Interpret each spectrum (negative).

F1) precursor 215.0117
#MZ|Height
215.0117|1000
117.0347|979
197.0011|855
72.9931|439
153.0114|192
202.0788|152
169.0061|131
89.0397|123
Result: Ion formula C9H8ClO4-; adduct and structure open. Likely class: Phenylpropanoic acids.
Assigned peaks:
  215.0117 precursor
  197.0011 C9H6ClO3- loss of H2O
  169.0061 C8H6ClO2- loss of CH2O2
  153.0114 C8H6ClO- loss of CH2O3
  117.0347 C8H5O- loss of CH3ClO3
  89.0397 C7H5-
  72.9931 C2HO3-

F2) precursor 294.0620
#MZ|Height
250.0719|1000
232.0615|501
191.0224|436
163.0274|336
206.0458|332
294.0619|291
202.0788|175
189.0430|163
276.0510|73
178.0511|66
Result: Ion C13H12NO7-, likely [M-H]- of C13H13NO7; structure open.
Assigned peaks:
  294.0619 precursor
  276.0510 C13H10NO6- loss of H2O
  250.0719 C12H12NO5- loss of CO2
  232.0615 C12H10NO4- loss of CH2O3
  206.0458 C10H8NO4- loss of C3H4O3
  191.0224 C9H5NO4-•
  189.0430 C10H7NO3-•
  178.0511 C9H8NO3-
  163.0274 C8H5NO3-•

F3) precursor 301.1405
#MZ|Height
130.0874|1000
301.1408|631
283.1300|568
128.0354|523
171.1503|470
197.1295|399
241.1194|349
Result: Ion formula C13H21N2O6-; adduct and structure open. Likely class: Carboxylic acids and derivatives.
Assigned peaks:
  301.1408 precursor
  283.1300 C13H19N2O5- loss of H2O
  241.1194 C11H17N2O4- loss of C2H4O2
  197.1295 C10H17N2O2-
  171.1503 C9H19N2O-
  130.0874 C6H12NO2-
  128.0354 C5H6NO3-

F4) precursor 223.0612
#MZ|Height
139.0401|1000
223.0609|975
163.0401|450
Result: Ion formula C11H11O5-; adduct and structure open.
Assigned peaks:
  223.0609 precursor
  163.0401 C9H7O3- loss of C2H4O2
  139.0401 C7H7O3- loss of C4H4O2

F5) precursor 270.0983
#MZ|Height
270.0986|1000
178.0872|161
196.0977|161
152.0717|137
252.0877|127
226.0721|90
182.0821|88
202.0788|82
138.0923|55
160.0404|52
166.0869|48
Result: Ion C12H16NO6-, likely [M-H]- of C12H17NO6; structure open.
Assigned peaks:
  270.0986 precursor
  252.0877 C12H14NO5- loss of H2O
  226.0721 C10H12NO5- loss of C2H4O
  196.0977 C10H14NO3- loss of C2H2O3
  182.0821 C9H12NO3- loss of C3H4O3
  178.0872 C10H12NO2- loss of C2H4O4
  166.0869 C9H12NO2-
  160.0404 C9H6NO2-
  152.0717 C8H10NO2-
  138.0923 C8H12NO-

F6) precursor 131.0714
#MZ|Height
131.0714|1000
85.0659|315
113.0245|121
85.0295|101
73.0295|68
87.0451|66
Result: Ion formula C6H11O3-; adduct and structure open.
Assigned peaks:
  131.0714 precursor
  87.0451 C4H7O2- loss of C2H4O
  85.0659 C5H9O- loss of CH2O2
  85.0295 C4H5O2- loss of C2H6O
  73.0295 C3H5O2- loss of C3H6O

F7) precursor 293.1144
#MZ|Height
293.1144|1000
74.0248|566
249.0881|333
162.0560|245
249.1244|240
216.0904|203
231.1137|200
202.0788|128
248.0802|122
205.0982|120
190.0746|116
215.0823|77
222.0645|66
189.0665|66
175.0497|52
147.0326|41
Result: Ion C14H17N2O5-, likely [M-H]- of C14H18N2O5; structure open.
Assigned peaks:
  293.1144 precursor
  249.1244 C13H17N2O3- loss of CO2
  249.0881 C12H13N2O4- loss of C2H4O
  248.0802 C12H12N2O4-•
  231.1137 C13H15N2O2- loss of CH2O3
  222.0645 C10H10N2O4-•
  216.0904 C12H12N2O2-•
  215.0823 C12H11N2O2- loss of C2H6O3
  205.0982 C11H13N2O2- loss of C3H4O3
  190.0746 C10H10N2O2-•
  189.0665 C10H9N2O2-
  162.0560 C9H8NO2-
  74.0248 C2H4NO2-

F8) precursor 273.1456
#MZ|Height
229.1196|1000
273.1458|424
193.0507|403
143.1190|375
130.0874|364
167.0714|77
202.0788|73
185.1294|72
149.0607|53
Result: Ion C12H21N2O5-, likely [M-H]- of C12H22N2O5; structure open. Likely class: Carboxylic acids and derivatives.
Assigned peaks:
  273.1458 precursor
  229.1196 C10H17N2O4- loss of C2H4O
  185.1294 C9H17N2O2- loss of C3H4O3
  167.0714 C9H11O3-
  149.0607 C9H9O2-
  143.1190 C7H15N2O-
  130.0874 C6H12NO2-
Structure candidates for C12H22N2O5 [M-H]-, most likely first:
  7% CCC(C)C(NC(=O)C(NC(C)=O)C(C)O)C(=O)O (in silico)
  3% CC(=O)NC(C(=O)NC(CC(C)C)C(=O)O)C(C)O (in silico)
  90% other
